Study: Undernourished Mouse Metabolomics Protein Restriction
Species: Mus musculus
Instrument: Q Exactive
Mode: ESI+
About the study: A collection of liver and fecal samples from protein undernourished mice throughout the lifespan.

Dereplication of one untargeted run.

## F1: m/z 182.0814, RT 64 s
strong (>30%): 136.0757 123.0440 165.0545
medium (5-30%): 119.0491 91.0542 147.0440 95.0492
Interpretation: Composition C9H12NO3+; not identified further. Likely class: Carboxylic acids and derivatives.
Peak assignments: 91.0542 C7H7+; 95.0492 C6H7O+; 119.0491 C8H7O+; 123.0440 C7H7O2+; 136.0757 C8H10NO+; 147.0440 C9H7O2+; 165.0545 C9H9O3+

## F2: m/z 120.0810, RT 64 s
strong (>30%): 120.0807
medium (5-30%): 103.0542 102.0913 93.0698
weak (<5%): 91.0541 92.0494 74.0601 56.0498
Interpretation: Composition C8H10N+; not identified further.
Peak assignments: 56.0498 C3H6N+; 91.0541 C7H7+; 92.0494 C6H6N+; 93.0698 C7H9+; 103.0542 C8H7+; 120.0807 C8H10N+ (precursor)

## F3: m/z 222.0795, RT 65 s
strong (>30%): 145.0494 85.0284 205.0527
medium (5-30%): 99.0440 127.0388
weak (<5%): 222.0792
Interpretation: Composition C8H16NO4S+; not identified further.
Peak assignments: 85.0284 C4H5O2+; 99.0440 C5H7O2+; 127.0388 C6H7O3+; 145.0494 C6H9O4+; 205.0527 C8H13O4S+; 222.0792 C8H16NO4S+ (precursor)

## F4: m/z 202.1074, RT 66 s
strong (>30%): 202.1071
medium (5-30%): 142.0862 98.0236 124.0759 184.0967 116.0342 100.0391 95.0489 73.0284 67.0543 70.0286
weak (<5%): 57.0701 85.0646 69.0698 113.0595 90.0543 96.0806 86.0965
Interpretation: Composition C9H16NO4+; not identified further.
Peak assignments: 57.0701 C4H9+; 67.0543 C5H7+; 69.0698 C5H9+; 70.0286 C3H4NO+; 73.0284 C3H5O2+; 85.0646 C5H9O+; 86.0965 C5H12N+; 90.0543 C3H8NO2+; 95.0489 C6H7O+; 96.0806 C6H10N+; 98.0236 C4H4NO2+; 100.0391 C4H6NO2+; 113.0595 C6H9O2+; 116.0342 C4H6NO3+; 124.0759 C7H10NO+; 142.0862 C7H12NO2+; 184.0967 C9H14NO3+; 202.1071 C9H16NO4+ (precursor)

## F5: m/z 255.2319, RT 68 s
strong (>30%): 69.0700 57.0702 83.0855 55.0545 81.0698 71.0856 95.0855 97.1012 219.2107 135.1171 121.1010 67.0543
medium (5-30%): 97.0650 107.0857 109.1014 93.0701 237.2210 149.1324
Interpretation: Composition C16H31O2+; not identified further. Likely class: Fatty Acyls.
Peak assignments: 55.0545 C4H7+; 57.0702 C4H9+; 67.0543 C5H7+; 69.0700 C5H9+; 71.0856 C5H11+; 81.0698 C6H9+; 83.0855 C6H11+; 93.0701 C7H9+; 95.0855 C7H11+; 97.0650 C6H9O+; 97.1012 C7H13+; 107.0857 C8H11+; 109.1014 C8H13+; 121.1010 C9H13+; 135.1171 C10H15+; 219.2107 C16H27+; 237.2210 C16H29O+

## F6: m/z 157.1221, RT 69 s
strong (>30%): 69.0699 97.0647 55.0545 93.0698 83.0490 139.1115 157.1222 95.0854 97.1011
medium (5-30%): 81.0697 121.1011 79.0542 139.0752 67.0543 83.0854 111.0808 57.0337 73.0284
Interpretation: C9H17O2+; most likely C9H16O2 as [M+H]+. No structure assigned. Likely class: Lactones.
Structure candidates for C9H16O2 [M+H]+, most likely first: Hept-trans-2-en-1-yl acetate, CCCCC=CCOC(C)=O 0.07; hex-2-en-1-yl propanoate, CCCC=CCOC(=O)CC 0.06; Delta-nonalactone, CCCCC1CCCC(=O)O1 0.04; Allyl hexanoate, C=CCOC(=O)CCCCC 0.03; none of these 0.80
Peak assignments: 55.0545 C4H7+; 57.0337 C3H5O+; 67.0543 C5H7+; 69.0699 C5H9+; 73.0284 C3H5O2+; 79.0542 C6H7+; 81.0697 C6H9+; 83.0490 C5H7O+; 83.0854 C6H11+; 93.0698 C7H9+; 95.0854 C7H11+; 97.0647 C6H9O+; 97.1011 C7H13+; 111.0808 C7H11O+; 121.1011 C9H13+; 139.1115 C9H15O+; 157.1222 C9H17O2+ (precursor)

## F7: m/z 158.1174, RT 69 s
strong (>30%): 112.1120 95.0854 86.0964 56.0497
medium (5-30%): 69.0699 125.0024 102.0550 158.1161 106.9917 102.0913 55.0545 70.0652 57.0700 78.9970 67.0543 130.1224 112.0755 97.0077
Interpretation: Composition C8H16NO2+; not identified further.
Structure candidates for C8H15NO2 [M+H]+, most likely first: 2-aminooct-4-enoic acid, CCCC=CCC(N)C(=O)O 0.13; 2-amino-6-methylhept-5-enoic acid, CC(C)=CCCC(N)C(=O)O 0.03; none of these 0.84
Peak assignments: 55.0545 C4H7+; 56.0497 C3H6N+; 57.0700 C4H9+; 67.0543 C5H7+; 69.0699 C5H9+; 70.0652 C4H8N+; 86.0964 C5H12N+; 95.0854 C7H11+; 102.0550 C4H8NO2+; 102.0913 C5H12NO+; 112.0755 C6H10NO+; 112.1120 C7H14N+; 130.1224 C7H16NO+; 158.1161 C8H16NO2+ (precursor)

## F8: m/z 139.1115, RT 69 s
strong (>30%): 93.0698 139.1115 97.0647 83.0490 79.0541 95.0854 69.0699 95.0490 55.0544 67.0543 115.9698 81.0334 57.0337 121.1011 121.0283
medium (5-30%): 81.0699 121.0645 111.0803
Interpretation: Composition C9H15O+; not identified further.
Peak assignments: 55.0544 C4H7+; 57.0337 C3H5O+; 67.0543 C5H7+; 69.0699 C5H9+; 79.0541 C6H7+; 81.0334 C5H5O+; 81.0699 C6H9+; 83.0490 C5H7O+; 93.0698 C7H9+; 95.0490 C6H7O+; 95.0854 C7H11+; 97.0647 C6H9O+; 111.0803 C7H11O+; 121.1011 C9H13+; 139.1115 C9H15O+ (precursor)

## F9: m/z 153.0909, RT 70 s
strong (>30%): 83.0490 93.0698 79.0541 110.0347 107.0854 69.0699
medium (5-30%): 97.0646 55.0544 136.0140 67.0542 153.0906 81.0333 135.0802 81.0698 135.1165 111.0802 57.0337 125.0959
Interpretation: Composition C9H13O2+; not identified further.
Peak assignments: 55.0544 C4H7+; 57.0337 C3H5O+; 67.0542 C5H7+; 69.0699 C5H9+; 79.0541 C6H7+; 81.0333 C5H5O+; 81.0698 C6H9+; 83.0490 C5H7O+; 93.0698 C7H9+; 97.0646 C6H9O+; 107.0854 C8H11+; 111.0802 C7H11O+; 125.0959 C8H13O+; 135.0802 C9H11O+; 153.0906 C9H13O2+ (precursor)

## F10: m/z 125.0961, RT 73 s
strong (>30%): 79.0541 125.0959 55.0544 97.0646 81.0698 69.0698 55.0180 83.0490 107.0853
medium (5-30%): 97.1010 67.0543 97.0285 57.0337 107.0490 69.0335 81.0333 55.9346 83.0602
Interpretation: Composition C8H13O+; not identified further.
Peak assignments: 55.0180 C3H3O+; 55.0544 C4H7+; 57.0337 C3H5O+; 67.0543 C5H7+; 69.0335 C4H5O+; 69.0698 C5H9+; 79.0541 C6H7+; 81.0333 C5H5O+; 81.0698 C6H9+; 83.0490 C5H7O+; 97.0646 C6H9O+; 97.1010 C7H13+; 107.0853 C8H11+; 125.0959 C8H13O+ (precursor)

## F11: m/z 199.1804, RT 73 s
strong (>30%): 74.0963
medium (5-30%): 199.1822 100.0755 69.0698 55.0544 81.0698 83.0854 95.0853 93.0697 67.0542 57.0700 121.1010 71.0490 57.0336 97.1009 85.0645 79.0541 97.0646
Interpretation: C11H23N2O+; most likely C11H22N2O as [M+H]+. No structure assigned.
Structure candidates for C11H22N2O [M+H]+, most likely first: 3-cyclohexyl-1,1-diethylurea, CCN(CC)C(=O)NC1CCCCC1 0.14; 3-(cyclopentylmethyl)-1,1-diethylurea, CCN(CC)C(=O)NCC1CCCC1 0.03; none of these 0.83
Peak assignments: 55.0544 C4H7+; 57.0336 C3H5O+; 57.0700 C4H9+; 67.0542 C5H7+; 69.0698 C5H9+; 71.0490 C4H7O+; 74.0963 C4H12N+; 79.0541 C6H7+; 81.0698 C6H9+; 83.0854 C6H11+; 85.0645 C5H9O+; 93.0697 C7H9+; 95.0853 C7H11+; 97.0646 C6H9O+; 97.1009 C7H13+; 100.0755 C5H10NO+; 121.1010 C9H13+; 199.1822 C11H23N2O+ (precursor)

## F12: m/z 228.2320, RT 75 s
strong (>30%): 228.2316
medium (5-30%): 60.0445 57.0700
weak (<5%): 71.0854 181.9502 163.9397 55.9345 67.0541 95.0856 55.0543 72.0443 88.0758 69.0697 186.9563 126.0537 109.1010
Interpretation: C14H30NO+; most likely C14H29NO as [M+H]+. No structure assigned.
Structure candidates for C14H29NO [M+H]+, most likely first: Tetradecanamide, CCCCCCCCCCCCCC(N)=O 0.30; N-dodecylacetamide, CCCCCCCCCCCCNC(C)=O 0.12; none of these 0.58
Peak assignments: 55.0543 C4H7+; 57.0700 C4H9+; 60.0445 C2H6NO+; 67.0541 C5H7+; 69.0697 C5H9+; 71.0854 C5H11+; 72.0443 C3H6NO+; 88.0758 C4H10NO+; 95.0856 C7H11+; 109.1010 C8H13+; 228.2316 C14H30NO+ (precursor)

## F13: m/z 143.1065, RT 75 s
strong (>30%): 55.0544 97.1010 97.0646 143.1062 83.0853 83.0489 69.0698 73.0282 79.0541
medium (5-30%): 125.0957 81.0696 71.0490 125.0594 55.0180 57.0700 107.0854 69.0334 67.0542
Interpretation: C8H15O2+; most likely C8H14O2 as [M+H]+. No structure assigned.
Peak assignments: 55.0180 C3H3O+; 55.0544 C4H7+; 57.0700 C4H9+; 67.0542 C5H7+; 69.0334 C4H5O+; 69.0698 C5H9+; 71.0490 C4H7O+; 73.0282 C3H5O2+; 79.0541 C6H7+; 81.0696 C6H9+; 83.0489 C5H7O+; 83.0853 C6H11+; 97.0646 C6H9O+; 97.1010 C7H13+; 107.0854 C8H11+; 125.0957 C8H13O+; 143.1062 C8H15O2+ (precursor)

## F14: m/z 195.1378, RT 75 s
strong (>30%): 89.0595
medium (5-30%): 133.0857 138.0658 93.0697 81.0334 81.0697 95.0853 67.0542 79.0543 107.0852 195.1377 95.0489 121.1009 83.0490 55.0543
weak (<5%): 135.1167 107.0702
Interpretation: Composition C12H19O2+; not identified further.
Peak assignments: 55.0543 C4H7+; 67.0542 C5H7+; 79.0543 C6H7+; 81.0334 C5H5O+; 81.0697 C6H9+; 83.0490 C5H7O+; 93.0697 C7H9+; 95.0489 C6H7O+; 95.0853 C7H11+; 107.0852 C8H11+; 121.1009 C9H13+; 135.1167 C10H15+; 195.1377 C12H19O2+ (precursor)

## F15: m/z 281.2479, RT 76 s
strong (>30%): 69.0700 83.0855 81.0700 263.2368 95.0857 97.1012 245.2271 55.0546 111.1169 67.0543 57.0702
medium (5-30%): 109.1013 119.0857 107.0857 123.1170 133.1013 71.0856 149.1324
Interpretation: Composition C18H33O2+; not identified further. Likely class: Fatty Acyls.
Peak assignments: 55.0546 C4H7+; 57.0702 C4H9+; 67.0543 C5H7+; 69.0700 C5H9+; 71.0856 C5H11+; 81.0700 C6H9+; 83.0855 C6H11+; 95.0857 C7H11+; 97.1012 C7H13+; 107.0857 C8H11+; 109.1013 C8H13+; 111.1169 C8H15+; 119.0857 C9H11+; 123.1170 C9H15+; 133.1013 C10H13+; 149.1324 C11H17+; 263.2368 C18H31O+

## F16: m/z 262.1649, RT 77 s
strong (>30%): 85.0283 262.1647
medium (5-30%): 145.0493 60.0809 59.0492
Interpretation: Level 3: CAR 5:0;O | C12H23NO5 | [M+H]+.
Peak assignments: 59.0492 C3H7O+; 60.0809 C3H10N+; 85.0283 C4H5O2+; 145.0493 C6H9O4+; 262.1647 C12H24NO5+ (precursor)

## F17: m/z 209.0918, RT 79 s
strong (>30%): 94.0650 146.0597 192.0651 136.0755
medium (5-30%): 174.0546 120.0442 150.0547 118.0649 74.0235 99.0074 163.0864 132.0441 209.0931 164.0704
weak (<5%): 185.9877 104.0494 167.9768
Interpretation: C10H12N2O3, seen as [M+H]+. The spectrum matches Kynurenine, Nc1ccccc1C(=O)CC(N)C(=O)O (MSI level 2).
Peak assignments: 74.0235 C2H4NO2+; 94.0650 C6H8N+ (piece *c1ccccc1N); 99.0074 C4H3O3+; 104.0494 C7H6N+; 118.0649 C8H8N+; 120.0442 C7H6NO+ (piece *C(=O)c1ccccc1N); 132.0441 C8H6NO+; 136.0755 C8H10NO+ (piece *CC(=O)c1ccccc1N); 146.0597 C9H8NO+; 150.0547 C8H8NO2+; 163.0864 C9H11N2O+; 164.0704 C9H10NO2+; 174.0546 C10H8NO2+; 192.0651 C10H10NO3+; 209.0931 C10H13N2O3+ (precursor)

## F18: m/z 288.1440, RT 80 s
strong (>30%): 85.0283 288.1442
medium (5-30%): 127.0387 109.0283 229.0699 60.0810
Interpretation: Composition C13H22NO6+; not identified further. Likely class: Fatty Acyls.
Peak assignments: 60.0810 C3H10N+; 85.0283 C4H5O2+; 109.0283 C6H5O2+; 127.0387 C6H7O3+; 229.0699 C10H13O6+; 288.1442 C13H22NO6+ (precursor)

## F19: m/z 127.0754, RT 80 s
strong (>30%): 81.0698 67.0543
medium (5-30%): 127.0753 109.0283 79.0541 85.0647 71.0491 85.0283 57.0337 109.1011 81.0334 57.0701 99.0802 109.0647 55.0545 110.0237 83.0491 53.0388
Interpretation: Composition C7H11O2+; not identified further.
Peak assignments: 53.0388 C4H5+; 55.0545 C4H7+; 57.0337 C3H5O+; 57.0701 C4H9+; 67.0543 C5H7+; 71.0491 C4H7O+; 79.0541 C6H7+; 81.0334 C5H5O+; 81.0698 C6H9+; 83.0491 C5H7O+; 85.0283 C4H5O2+; 85.0647 C5H9O+; 99.0802 C6H11O+; 109.0647 C7H9O+; 127.0753 C7H11O2+ (precursor)

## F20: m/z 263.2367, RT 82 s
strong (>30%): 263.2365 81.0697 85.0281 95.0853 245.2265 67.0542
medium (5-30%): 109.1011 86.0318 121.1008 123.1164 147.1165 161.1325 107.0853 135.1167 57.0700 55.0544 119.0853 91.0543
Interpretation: Composition C18H31O+; not identified further.
Peak assignments: 55.0544 C4H7+; 57.0700 C4H9+; 67.0542 C5H7+; 81.0697 C6H9+; 91.0543 C7H7+; 95.0853 C7H11+; 107.0853 C8H11+; 109.1011 C8H13+; 119.0853 C9H11+; 121.1008 C9H13+; 123.1164 C9H15+; 135.1167 C10H15+; 147.1165 C11H15+; 161.1325 C12H17+; 245.2265 C18H29+; 263.2365 C18H31O+ (precursor)

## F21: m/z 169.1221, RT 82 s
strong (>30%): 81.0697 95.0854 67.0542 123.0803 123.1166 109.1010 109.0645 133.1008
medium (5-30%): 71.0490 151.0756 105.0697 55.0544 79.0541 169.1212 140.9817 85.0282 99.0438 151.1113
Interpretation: Composition C10H17O2+; not identified further.
Peak assignments: 55.0544 C4H7+; 67.0542 C5H7+; 71.0490 C4H7O+; 79.0541 C6H7+; 81.0697 C6H9+; 85.0282 C4H5O2+; 95.0854 C7H11+; 99.0438 C5H7O2+; 105.0697 C8H9+; 109.0645 C7H9O+; 109.1010 C8H13+; 123.0803 C8H11O+; 123.1166 C9H15+; 133.1008 C10H13+; 151.1113 C10H15O+; 169.1212 C10H17O2+ (precursor)

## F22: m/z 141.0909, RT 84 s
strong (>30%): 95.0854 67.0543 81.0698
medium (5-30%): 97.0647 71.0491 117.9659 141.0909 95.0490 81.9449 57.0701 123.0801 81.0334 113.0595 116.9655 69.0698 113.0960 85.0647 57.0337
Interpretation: C8H13O2+; most likely C8H12O2 as [M+H]+. No structure assigned.
Structure candidates for C8H14O3 [M+H-H2O]+, most likely first: 2-Oxooctanoic acid, CCCCCCC(=O)C(=O)O 0.10; 4-keto-n-caprylic acid, CCCCC(=O)CCC(=O)O 0.04; none of these 0.86
Peak assignments: 57.0337 C3H5O+; 57.0701 C4H9+; 67.0543 C5H7+; 69.0698 C5H9+; 71.0491 C4H7O+; 81.0334 C5H5O+; 81.0698 C6H9+; 85.0647 C5H9O+; 95.0490 C6H7O+; 95.0854 C7H11+; 97.0647 C6H9O+; 113.0595 C6H9O2+; 113.0960 C7H13O+; 123.0801 C8H11O+; 141.0909 C8H13O2+ (precursor)

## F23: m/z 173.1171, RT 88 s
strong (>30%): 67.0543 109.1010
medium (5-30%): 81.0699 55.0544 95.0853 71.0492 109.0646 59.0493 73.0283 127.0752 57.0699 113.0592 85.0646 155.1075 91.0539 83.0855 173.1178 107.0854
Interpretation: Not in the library, but it fragments like FA 9:2 offset by +18.0106 = +H2O. Ion formula C9H17O3+. The scaffold is a hypothesis.
Peak assignments: 55.0544 C4H7+; 57.0699 C4H9+; 59.0493 C3H7O+; 67.0543 C5H7+; 71.0492 C4H7O+; 81.0699 C6H9+; 83.0855 C6H11+; 85.0646 C5H9O+; 91.0539 C7H7+; 95.0853 C7H11+; 107.0854 C8H11+; 109.0646 C7H9O+; 109.1010 C8H13+; 113.0592 C6H9O2+; 127.0752 C7H11O2+; 173.1178 C9H17O3+ (precursor)

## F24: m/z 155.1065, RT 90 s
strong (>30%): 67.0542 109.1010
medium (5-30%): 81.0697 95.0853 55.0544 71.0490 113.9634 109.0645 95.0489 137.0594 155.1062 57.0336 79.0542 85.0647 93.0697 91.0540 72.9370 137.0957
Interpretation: C9H15O2+; most likely C9H14O2 as [M+H]+. No structure assigned.
Peak assignments: 55.0544 C4H7+; 57.0336 C3H5O+; 67.0542 C5H7+; 71.0490 C4H7O+; 79.0542 C6H7+; 81.0697 C6H9+; 85.0647 C5H9O+; 91.0540 C7H7+; 93.0697 C7H9+; 95.0489 C6H7O+; 95.0853 C7H11+; 109.0645 C7H9O+; 109.1010 C8H13+; 137.0957 C9H13O+; 155.1062 C9H15O2+ (precursor)

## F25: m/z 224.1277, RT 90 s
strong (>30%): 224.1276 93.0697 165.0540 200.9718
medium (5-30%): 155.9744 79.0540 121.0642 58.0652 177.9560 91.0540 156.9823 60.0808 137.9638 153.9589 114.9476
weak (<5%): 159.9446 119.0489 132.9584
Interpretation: Composition C12H18NO3+; not identified further.
Peak assignments: 58.0652 C3H8N+; 60.0808 C3H10N+; 79.0540 C6H7+; 91.0540 C7H7+; 93.0697 C7H9+; 119.0489 C8H7O+; 121.0642 C8H9O+; 165.0540 C9H9O3+; 224.1276 C12H18NO3+ (precursor)

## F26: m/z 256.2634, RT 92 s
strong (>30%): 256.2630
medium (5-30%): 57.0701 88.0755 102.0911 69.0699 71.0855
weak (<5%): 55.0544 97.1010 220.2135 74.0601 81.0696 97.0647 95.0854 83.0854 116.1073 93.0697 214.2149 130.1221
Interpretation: [M+H]+, C16H33NO, NC(=O)CCCCCCCCCCCCCCC, Palmitamide [level 2] The spectrum does not place double bonds or branches. (Lipids and lipid-like molecules > Fatty Acyls).
Peak assignments: 55.0544 C4H7+; 57.0701 C4H9+; 69.0699 C5H9+; 71.0855 C5H11+; 74.0601 C3H8NO+; 81.0696 C6H9+; 83.0854 C6H11+; 88.0755 C4H10NO+; 95.0854 C7H11+; 97.0647 C6H9O+; 97.1010 C7H13+; 102.0911 C5H12NO+; 116.1073 C6H14NO+; 130.1221 C7H16NO+; 256.2630 C16H34NO+ (precursor)

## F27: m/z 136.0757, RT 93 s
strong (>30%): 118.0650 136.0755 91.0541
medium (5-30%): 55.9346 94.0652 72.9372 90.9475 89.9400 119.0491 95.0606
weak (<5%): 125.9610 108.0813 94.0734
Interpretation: Composition C8H10NO+; not identified further. May be an in-source fragment.
Peak assignments: 91.0541 C7H7+; 94.0652 C6H8N+; 108.0813 C7H10N+; 118.0650 C8H8N+; 119.0491 C8H7O+; 136.0755 C8H10NO+ (precursor)

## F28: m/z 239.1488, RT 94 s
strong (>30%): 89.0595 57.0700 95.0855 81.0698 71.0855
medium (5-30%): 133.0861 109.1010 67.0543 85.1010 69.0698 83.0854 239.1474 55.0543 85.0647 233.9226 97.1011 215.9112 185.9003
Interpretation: Composition C10H23O6+; not identified further.
Structure candidates for C10H22O6 [M+H]+, most likely first: pentaethylene glycol, OCCOCCOCCOCCOCCO 0.30; none of these 0.70
Peak assignments: 55.0543 C4H7+; 57.0700 C4H9+; 67.0543 C5H7+; 69.0698 C5H9+; 71.0855 C5H11+; 81.0698 C6H9+; 83.0854 C6H11+; 85.0647 C5H9O+; 85.1010 C6H13+; 89.0595 C4H9O2+; 95.0855 C7H11+; 97.1011 C7H13+; 109.1010 C8H13+; 133.0861 C6H13O3+; 239.1474 C10H23O6+ (precursor)

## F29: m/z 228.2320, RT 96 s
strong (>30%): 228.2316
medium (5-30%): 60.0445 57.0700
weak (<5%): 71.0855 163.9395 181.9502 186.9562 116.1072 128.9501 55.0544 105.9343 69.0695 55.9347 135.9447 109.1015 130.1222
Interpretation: C14H30NO+; most likely C14H29NO as [M+H]+. No structure assigned.
Structure candidates for C14H29NO [M+H]+, most likely first: N-dodecylacetamide, CCCCCCCCCCCCNC(C)=O 0.48; none of these 0.52
Peak assignments: 55.0544 C4H7+; 57.0700 C4H9+; 60.0445 C2H6NO+; 69.0695 C5H9+; 71.0855 C5H11+; 109.1015 C8H13+; 116.1072 C6H14NO+; 130.1222 C7H16NO+; 228.2316 C14H30NO+ (precursor)
